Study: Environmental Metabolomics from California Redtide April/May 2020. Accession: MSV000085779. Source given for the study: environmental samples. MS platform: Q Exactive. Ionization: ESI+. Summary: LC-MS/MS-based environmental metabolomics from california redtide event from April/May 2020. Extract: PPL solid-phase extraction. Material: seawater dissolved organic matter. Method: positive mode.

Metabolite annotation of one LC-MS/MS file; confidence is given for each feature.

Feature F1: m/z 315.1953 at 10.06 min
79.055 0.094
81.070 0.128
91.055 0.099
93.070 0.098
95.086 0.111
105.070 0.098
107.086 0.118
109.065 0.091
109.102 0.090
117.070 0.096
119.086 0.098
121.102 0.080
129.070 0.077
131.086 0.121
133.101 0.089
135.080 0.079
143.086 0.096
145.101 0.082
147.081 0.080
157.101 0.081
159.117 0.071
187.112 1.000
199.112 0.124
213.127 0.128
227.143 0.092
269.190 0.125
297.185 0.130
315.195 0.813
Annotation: Level 3: C20H26O3 | [M+H]+ | 1,4a-dimethyl-9-oxo-7-propan-2-yl-3,4,10,10a-tetrahydro-2H-phenanthrene-1-carboxylic acid or isomer | CC(C)c1ccc2c(c1)C(=O)CC1C(C)(C(=O)O)CCCC21C.
Peaks: 79.055 C6H7+ | 81.070 C6H9+ | 91.055 C7H7+ | 93.070 C7H9+ | 95.086 C7H11+ | 105.070 C8H9+ | 107.086 C8H11+ | 117.070 C9H9+ | 119.086 C9H11+ | 129.070 C10H9+ | 131.086 C10H11+ | 143.086 C11H11+ | 147.081 C10H11O+ | 159.117 C12H15+ | 187.112 C13H15O+ | 199.112 C14H15O+ | 213.127 C15H17O+ | 315.195 precursor

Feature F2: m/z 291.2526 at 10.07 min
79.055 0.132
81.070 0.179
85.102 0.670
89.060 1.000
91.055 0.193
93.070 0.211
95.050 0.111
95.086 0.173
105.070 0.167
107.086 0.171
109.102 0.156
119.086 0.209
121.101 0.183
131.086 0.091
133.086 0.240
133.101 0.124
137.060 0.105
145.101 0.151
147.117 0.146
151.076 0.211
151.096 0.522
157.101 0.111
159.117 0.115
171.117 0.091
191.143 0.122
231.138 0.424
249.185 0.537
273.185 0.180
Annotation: Likely formula C16H34O4 ([M+H]+, ion C16H35O4+). Likely class: Organooxygen compounds.
Peaks: 79.055 C6H7+ | 81.070 C6H9+ | 85.102 C6H13+ | 91.055 C7H7+ | 93.070 C7H9+ | 95.050 C6H7O+ | 95.086 C7H11+ | 105.070 C8H9+ | 107.086 C8H11+ | 109.102 C8H13+ | 119.086 C9H11+ | 147.117 C11H15+ | 151.096 C6H15O4+
Possible structures for C16H34O4 [M+H]+ (probability): 2-[2-(2-decoxyethoxy)ethoxy]ethanol, CCCCCCCCCCOCCOCCOCCO, p=0.18 | 2-[2-[2-(8-methylnonoxy)ethoxy]ethoxy]ethanol, CC(C)CCCCCCCOCCOCCOCCO, p=0.04 | something else, p=0.78

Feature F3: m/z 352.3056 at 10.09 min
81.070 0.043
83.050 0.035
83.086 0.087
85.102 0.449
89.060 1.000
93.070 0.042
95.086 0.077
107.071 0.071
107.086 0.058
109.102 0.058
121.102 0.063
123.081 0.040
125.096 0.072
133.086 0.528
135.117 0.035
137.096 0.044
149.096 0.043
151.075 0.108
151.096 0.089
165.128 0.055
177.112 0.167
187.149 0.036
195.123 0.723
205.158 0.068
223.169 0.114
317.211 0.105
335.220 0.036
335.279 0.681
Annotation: Likely formula C18H38O5 ([M+NH4]+, ion C18H42NO5+). Likely class: Organooxygen compounds.
Peaks: 81.070 C6H9+ | 83.086 C6H11+ | 85.102 C6H13+ | 93.070 C7H9+ | 95.086 C7H11+ | 107.071 C4H11O3+ | 107.086 C8H11+ | 109.102 C8H13+ | 125.096 C8H13O+ | 137.096 C9H13O+ | 149.096 C10H13O+ | 151.096 C6H15O4+ | 165.128 C11H17O+ | 195.123 C8H19O5+ | 335.279 C18H39O5+ (NH3 lost)
Possible structures for C18H38O5 [M+NH4]+ (probability): 2-[2-[2-(2-decoxyethoxy)ethoxy]ethoxy]ethanol, CCCCCCCCCCOCCOCCOCCOCCO, p=0.37 | 2-[2-[2-[2-(8-methylnonoxy)ethoxy]ethoxy]ethoxy]ethanol, CC(C)CCCCCCCOCCOCCOCCOCCO, p=0.05 | something else, p=0.58

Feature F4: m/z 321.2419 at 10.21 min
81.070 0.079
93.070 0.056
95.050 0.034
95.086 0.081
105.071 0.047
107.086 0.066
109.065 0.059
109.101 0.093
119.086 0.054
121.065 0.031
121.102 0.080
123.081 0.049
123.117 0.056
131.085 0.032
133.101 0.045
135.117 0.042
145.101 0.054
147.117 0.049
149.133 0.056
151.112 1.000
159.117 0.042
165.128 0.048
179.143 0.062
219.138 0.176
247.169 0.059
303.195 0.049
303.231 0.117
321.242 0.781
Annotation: Likely formula C20H32O3 ([M+H]+, ion C20H33O3+).
Peaks: 81.070 C6H9+ | 93.070 C7H9+ | 95.086 C7H11+ | 105.071 C8H9+ | 107.086 C8H11+ | 109.065 C7H9O+ | 109.101 C8H13+ | 119.086 C9H11+ | 123.081 C8H11O+ | 123.117 C9H15+ | 135.117 C10H15+ | 147.117 C11H15+ | 149.133 C11H17+ | 151.112 C10H15O+ | 159.117 C12H15+ | 165.128 C11H17O+ | 179.143 C12H19O+ | 219.138 C14H19O2+ | 321.242 precursor
Possible structures for C20H32O3 [M+H]+ (probability): 11-(3,4-dimethyl-5-propylfuran-2-yl)undec-10-enoic acid, CCCc1oc(C=CCCCCCCCCC(=O)O)c(C)c1C, p=0.26 | 6-Oxocativic acid, CC1=CC(=O)C2C(C)(C)CCCC2(C)C1CCC(C)CC(=O)O, p=0.16 | something else, p=0.58

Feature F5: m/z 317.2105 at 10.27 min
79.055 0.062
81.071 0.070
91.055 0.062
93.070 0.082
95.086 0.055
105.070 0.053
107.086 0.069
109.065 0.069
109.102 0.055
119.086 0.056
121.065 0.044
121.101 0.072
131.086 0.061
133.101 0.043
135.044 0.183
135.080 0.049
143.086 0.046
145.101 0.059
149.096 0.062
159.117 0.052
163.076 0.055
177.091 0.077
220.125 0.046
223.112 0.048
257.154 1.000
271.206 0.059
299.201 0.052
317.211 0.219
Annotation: The ion is C20H29O3+.
Peaks: 79.055 C6H7+ | 81.071 C6H9+ | 91.055 C7H7+ | 93.070 C7H9+ | 95.086 C7H11+ | 105.070 C8H9+ | 107.086 C8H11+ | 109.065 C7H9O+ | 109.102 C8H13+ | 119.086 C9H11+ | 121.065 C8H9O+ | 131.086 C10H11+ | 135.044 C8H7O2+ | 143.086 C11H11+ | 149.096 C10H13O+ | 159.117 C12H15+ | 163.076 C10H11O2+ | 177.091 C11H13O2+ | 257.154 C17H21O2+ (C3H8O lost) | 271.206 C19H27O+ (CH2O2 lost) | 299.201 C20H27O2+ (H2O lost) | 317.211 precursor

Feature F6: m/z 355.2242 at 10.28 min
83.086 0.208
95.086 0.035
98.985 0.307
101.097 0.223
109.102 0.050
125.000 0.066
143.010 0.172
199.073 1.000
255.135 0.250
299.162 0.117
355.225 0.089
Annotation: Likely formula C16H35O6P ([M+H]+, ion C16H36O6P+). Likely class: Organic phosphoric acids and derivatives.
Peaks: 83.086 C6H11+ | 98.985 H4O4P+ | 101.097 C6H13O+ | 109.102 C8H13+ | 125.000 C2H6O4P+ | 143.010 C2H8O5P+ | 199.073 C6H16O5P+ | 255.135 C10H24O5P+ | 299.162 C12H28O6P+ (C4H8 lost) | 355.225 precursor
Possible structures for C16H35O6P [M+H]+ (probability): CCCCOCCOP(=O)(OCCCC)OCCOCCCC (in silico), p=0.22 | something else, p=0.78

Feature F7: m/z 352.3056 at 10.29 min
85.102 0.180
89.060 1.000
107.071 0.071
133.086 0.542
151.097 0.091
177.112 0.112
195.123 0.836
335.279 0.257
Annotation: Likely formula C18H38O5 ([M+NH4]+, ion C18H42NO5+).
Peaks: 85.102 C6H13+ | 107.071 C4H11O3+ | 151.097 C6H15O4+ | 195.123 C8H19O5+ | 335.279 C18H39O5+ (NH3 lost)
Possible structures for C18H38O5 [M+NH4]+ (probability): 2-[2-[2-(2-decoxyethoxy)ethoxy]ethoxy]ethanol, CCCCCCCCCCOCCOCCOCCOCCO, p=0.37 | 2-[2-[2-[2-(8-methylnonoxy)ethoxy]ethoxy]ethoxy]ethanol, CC(C)CCCCCCCOCCOCCOCCOCCO, p=0.05 | something else, p=0.58

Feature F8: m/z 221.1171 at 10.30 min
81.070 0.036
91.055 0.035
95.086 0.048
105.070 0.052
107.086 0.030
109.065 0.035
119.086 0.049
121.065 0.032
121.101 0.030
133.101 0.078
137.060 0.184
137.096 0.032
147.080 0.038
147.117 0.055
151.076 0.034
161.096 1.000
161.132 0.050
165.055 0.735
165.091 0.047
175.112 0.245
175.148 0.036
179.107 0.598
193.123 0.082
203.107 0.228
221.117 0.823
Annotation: The ion is C13H17O3+.
Peaks: 95.086 C7H11+ | 105.070 C8H9+ | 119.086 C9H11+ | 137.060 C8H9O2+ (C5H8O lost) | 147.117 C11H15+ (C2H2O3 lost) | 161.096 C11H13O+ (C2H4O2 lost) | 165.055 C9H9O3+ (C4H8 lost) | 165.091 C10H13O2+ (C3H4O lost) | 175.112 C12H15O+ (CH2O2 lost) | 179.107 C11H15O2+ (C2H2O lost) | 193.123 C12H17O2+ (CO lost) | 203.107 C13H15O2+ (H2O lost) | 221.117 precursor

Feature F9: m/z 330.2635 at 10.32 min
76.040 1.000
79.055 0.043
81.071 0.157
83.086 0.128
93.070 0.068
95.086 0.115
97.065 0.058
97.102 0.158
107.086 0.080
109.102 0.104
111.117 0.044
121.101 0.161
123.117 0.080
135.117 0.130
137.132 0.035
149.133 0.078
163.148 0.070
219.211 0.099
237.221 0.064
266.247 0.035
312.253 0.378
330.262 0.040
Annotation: [M+H]+, C18H35NO4, C(CCCCCCCCCCCC)C(O)CC(=O)NCC(=O)O, 3-hydroxyhexadecanoyl glycine [level 2] Chain isomers are possible.
Peaks: 76.040 C2H6NO2+ | 79.055 C6H7+ | 81.071 C6H9+ | 83.086 C6H11+ | 93.070 C7H9+ | 95.086 C7H11+ | 97.065 C6H9O+ | 97.102 C7H13+ | 107.086 C8H11+ | 109.102 C8H13+ | 111.117 C8H15+ | 123.117 C9H15+ | 135.117 C10H15+ | 137.132 C10H17+ | 149.133 C11H17+ | 163.148 C12H19+ | 219.211 C16H27+ | 266.247 C17H32NO+ (CH2O2 + H2O lost) | 312.253 C18H34NO3+ (H2O lost) | 330.262 precursor

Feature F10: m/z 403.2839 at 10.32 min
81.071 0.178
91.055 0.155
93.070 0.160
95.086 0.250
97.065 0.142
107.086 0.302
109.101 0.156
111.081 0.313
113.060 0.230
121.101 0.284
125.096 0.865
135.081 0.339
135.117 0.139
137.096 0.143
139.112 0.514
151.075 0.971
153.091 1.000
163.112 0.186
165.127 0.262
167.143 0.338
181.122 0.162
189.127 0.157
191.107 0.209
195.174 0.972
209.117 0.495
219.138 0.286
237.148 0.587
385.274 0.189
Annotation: The ion is C25H39O4+.
Peaks: 81.071 C6H9+ | 91.055 C7H7+ | 93.070 C7H9+ | 95.086 C7H11+ | 97.065 C6H9O+ | 107.086 C8H11+ | 109.101 C8H13+ | 111.081 C7H11O+ | 113.060 C6H9O2+ | 125.096 C8H13O+ | 135.117 C10H15+ | 137.096 C9H13O+ | 139.112 C9H15O+ | 151.075 C9H11O2+ | 153.091 C9H13O2+ | 163.112 C11H15O+ | 165.127 C11H17O+ | 167.143 C11H19O+ | 189.127 C13H17O+ | 191.107 C12H15O2+ | 195.174 C13H23O+ | 209.117 C12H17O3+ | 219.138 C14H19O2+ | 237.148 C14H21O3+ | 385.274 C25H37O3+ (H2O lost)

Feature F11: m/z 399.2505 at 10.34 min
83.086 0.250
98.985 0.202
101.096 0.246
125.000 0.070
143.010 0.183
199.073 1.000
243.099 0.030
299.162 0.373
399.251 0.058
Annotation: Level 2: Tri(butoxyethyl)phosphate | C18H39O7P | [M+H]+ | CCCCOCCOP(=O)(OCCOCCCC)OCCOCCCC.
Peaks: 83.086 C6H11+ | 98.985 H4O4P+ | 101.096 C6H13O+ | 125.000 C2H6O4P+ | 143.010 C2H8O5P+ | 199.073 C6H16O5P+ | 243.099 C8H20O6P+ | 299.162 C12H28O6P+ | 399.251 precursor

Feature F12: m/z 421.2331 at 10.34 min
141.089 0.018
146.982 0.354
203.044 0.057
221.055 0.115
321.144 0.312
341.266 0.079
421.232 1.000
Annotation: Likely formula C18H39O7P ([M+Na]+, ion C18H39NaO7P+). Likely class: Organic phosphoric acids and derivatives.
Peaks: 141.089 C6H14NaO2+ | 146.982 C2H5NaO4P+ | 203.044 C6H13NaO4P+ | 221.055 C6H15NaO5P+ | 321.144 C12H27NaO6P+ | 341.266 C18H38NaO4+ (HPO3 lost) | 421.232 precursor
Possible structures for C18H39O7P [M+Na]+ (probability): Tri(butoxyethyl)phosphate, CCCCOCCOP(=O)(OCCOCCCC)OCCOCCCC, p=0.17 | something else, p=0.83

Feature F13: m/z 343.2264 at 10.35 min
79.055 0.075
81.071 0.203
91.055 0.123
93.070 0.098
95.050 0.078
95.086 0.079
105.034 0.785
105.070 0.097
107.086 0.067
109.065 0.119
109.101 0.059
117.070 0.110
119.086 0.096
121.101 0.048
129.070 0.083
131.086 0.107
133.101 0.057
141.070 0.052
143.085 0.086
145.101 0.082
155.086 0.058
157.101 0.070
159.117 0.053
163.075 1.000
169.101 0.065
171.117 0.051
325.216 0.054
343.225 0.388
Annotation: The ion is C22H31O3+.
Peaks: 79.055 C6H7+ | 81.071 C6H9+ | 91.055 C7H7+ | 93.070 C7H9+ | 95.050 C6H7O+ | 95.086 C7H11+ | 105.034 C7H5O+ | 105.070 C8H9+ | 107.086 C8H11+ | 109.065 C7H9O+ | 109.101 C8H13+ | 117.070 C9H9+ | 119.086 C9H11+ | 129.070 C10H9+ | 131.086 C10H11+ | 141.070 C11H9+ | 143.085 C11H11+ | 155.086 C12H11+ | 157.101 C12H13+ | 159.117 C12H15+ | 163.075 C10H11O2+ | 169.101 C13H13+ | 171.117 C13H15+ | 325.216 C22H29O2+ (H2O lost) | 343.225 precursor

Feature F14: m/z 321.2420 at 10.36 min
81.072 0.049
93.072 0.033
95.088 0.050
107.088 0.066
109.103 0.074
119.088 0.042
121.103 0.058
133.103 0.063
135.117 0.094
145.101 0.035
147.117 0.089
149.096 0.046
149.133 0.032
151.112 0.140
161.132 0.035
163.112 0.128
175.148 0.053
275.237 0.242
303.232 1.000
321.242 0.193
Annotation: Likely formula C20H32O3 ([M+H]+, ion C20H33O3+).
Peaks: 135.117 C10H15+ | 147.117 C11H15+ | 149.096 C10H13O+ | 151.112 C10H15O+ | 163.112 C11H15O+ | 175.148 C13H19+ | 275.237 C19H31O+ (CH2O2 lost) | 303.232 C20H31O2+ (H2O lost) | 321.242 precursor
Possible structures for C20H32O3 [M+H]+ (probability): 12,15-Epoxy-13,14-dimethyloctadeca-12,14,16-trienoic acid, CC=Cc1oc(CCCCCCCCCCC(=O)O)c(C)c1C, p=0.35 | 6-Oxocativic acid, CC1=CC(=O)C2C(C)(C)CCCC2(C)C1CCC(C)CC(=O)O, p=0.06 | something else, p=0.59

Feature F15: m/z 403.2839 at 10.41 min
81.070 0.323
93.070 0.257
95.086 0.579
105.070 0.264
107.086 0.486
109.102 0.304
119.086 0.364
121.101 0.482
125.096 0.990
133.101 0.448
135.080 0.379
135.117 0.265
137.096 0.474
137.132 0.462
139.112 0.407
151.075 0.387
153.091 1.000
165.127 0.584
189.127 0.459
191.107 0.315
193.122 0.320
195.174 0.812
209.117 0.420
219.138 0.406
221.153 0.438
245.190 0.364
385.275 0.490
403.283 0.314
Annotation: The ion is C25H39O4+.
Peaks: 81.070 C6H9+ | 93.070 C7H9+ | 95.086 C7H11+ | 105.070 C8H9+ | 107.086 C8H11+ | 109.102 C8H13+ | 119.086 C9H11+ | 125.096 C8H13O+ | 135.117 C10H15+ | 137.096 C9H13O+ | 137.132 C10H17+ | 139.112 C9H15O+ | 151.075 C9H11O2+ | 153.091 C9H13O2+ | 165.127 C11H17O+ | 189.127 C13H17O+ | 191.107 C12H15O2+ | 193.122 C12H17O2+ | 195.174 C13H23O+ | 209.117 C12H17O3+ | 219.138 C14H19O2+ | 221.153 C14H21O2+ | 245.190 C17H25O+ | 385.275 C25H37O3+ (H2O lost) | 403.283 precursor

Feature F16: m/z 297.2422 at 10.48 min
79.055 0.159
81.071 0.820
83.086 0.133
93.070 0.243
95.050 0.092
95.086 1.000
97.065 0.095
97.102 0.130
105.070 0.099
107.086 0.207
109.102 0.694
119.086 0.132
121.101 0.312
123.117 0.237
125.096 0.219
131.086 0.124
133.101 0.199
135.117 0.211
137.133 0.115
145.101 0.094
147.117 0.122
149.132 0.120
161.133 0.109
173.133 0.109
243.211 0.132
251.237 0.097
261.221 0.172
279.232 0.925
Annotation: The ion is C18H33O3+.
Peaks: 79.055 C6H7+ | 81.071 C6H9+ | 83.086 C6H11+ | 93.070 C7H9+ | 95.050 C6H7O+ | 95.086 C7H11+ | 97.065 C6H9O+ | 97.102 C7H13+ | 105.070 C8H9+ | 107.086 C8H11+ | 109.102 C8H13+ | 119.086 C9H11+ | 123.117 C9H15+ | 125.096 C8H13O+ | 131.086 C10H11+ | 135.117 C10H15+ | 137.133 C10H17+ | 147.117 C11H15+ | 149.132 C11H17+ | 161.133 C12H17+ | 243.211 C18H27+ (3 H2O lost) | 251.237 C17H31O+ (CH2O2 lost) | 261.221 C18H29O+ (2 H2O lost) | 279.232 C18H31O2+ (H2O lost)

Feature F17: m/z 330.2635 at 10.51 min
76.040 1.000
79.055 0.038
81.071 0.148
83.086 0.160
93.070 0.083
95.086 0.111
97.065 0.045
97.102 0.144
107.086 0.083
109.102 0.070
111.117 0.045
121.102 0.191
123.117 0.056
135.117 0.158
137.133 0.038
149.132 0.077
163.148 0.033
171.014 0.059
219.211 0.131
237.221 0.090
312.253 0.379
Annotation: Level 2: 3-hydroxyhexadecanoyl glycine | C18H35NO4 | [M+H]+ | CCCCCCCCCCCCCC(O)CC(=O)NCC(=O)O The spectrum does not place double bonds or branches.
Peaks: 76.040 C2H6NO2+ | 79.055 C6H7+ | 81.071 C6H9+ | 83.086 C6H11+ | 93.070 C7H9+ | 95.086 C7H11+ | 97.065 C6H9O+ | 97.102 C7H13+ | 107.086 C8H11+ | 109.102 C8H13+ | 111.117 C8H15+ | 123.117 C9H15+ | 135.117 C10H15+ | 137.133 C10H17+ | 149.132 C11H17+ | 163.148 C12H19+ | 219.211 C16H27+ | 237.221 C16H29O+ (C2H7NO3 lost) | 312.253 C18H34NO3+ (H2O lost)

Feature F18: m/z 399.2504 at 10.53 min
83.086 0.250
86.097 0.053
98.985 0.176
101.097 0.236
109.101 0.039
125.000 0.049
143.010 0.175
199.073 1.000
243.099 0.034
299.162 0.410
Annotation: C18H39O7P, [M+H]+: Tri(butoxyethyl)phosphate or an isomer (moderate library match). CCCCOCCOP(=O)(OCCOCCCC)OCCOCCCC.
Peaks: 83.086 C6H11+ | 98.985 H4O4P+ | 101.097 C6H13O+ | 125.000 C2H6O4P+ | 143.010 C2H8O5P+ | 199.073 C6H16O5P+ | 243.099 C8H20O6P+ | 299.162 C12H28O6P+

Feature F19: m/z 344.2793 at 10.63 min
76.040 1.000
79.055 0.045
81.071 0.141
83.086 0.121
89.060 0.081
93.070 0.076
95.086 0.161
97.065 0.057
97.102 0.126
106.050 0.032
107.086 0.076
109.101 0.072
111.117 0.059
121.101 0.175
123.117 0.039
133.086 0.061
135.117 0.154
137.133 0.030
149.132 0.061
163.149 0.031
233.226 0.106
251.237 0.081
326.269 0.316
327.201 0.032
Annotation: The ion is C19H38NO4+. Likely class: Carboxylic acids and derivatives.
Peaks: 76.040 C2H6NO2+ | 79.055 C6H7+ | 81.071 C6H9+ | 83.086 C6H11+ | 93.070 C7H9+ | 95.086 C7H11+ | 97.065 C6H9O+ | 97.102 C7H13+ | 107.086 C8H11+ | 109.101 C8H13+ | 111.117 C8H15+ | 135.117 C10H15+ | 149.132 C11H17+ | 233.226 C17H29+ | 251.237 C17H31O+ (C2H7NO3 lost) | 326.269 C19H36NO3+ (H2O lost)

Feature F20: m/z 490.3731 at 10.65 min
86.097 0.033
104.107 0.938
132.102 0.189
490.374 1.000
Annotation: The ion is C26H52NO7+.
Peaks: 104.107 C5H14NO+ | 132.102 C6H14NO2+ | 490.374 precursor
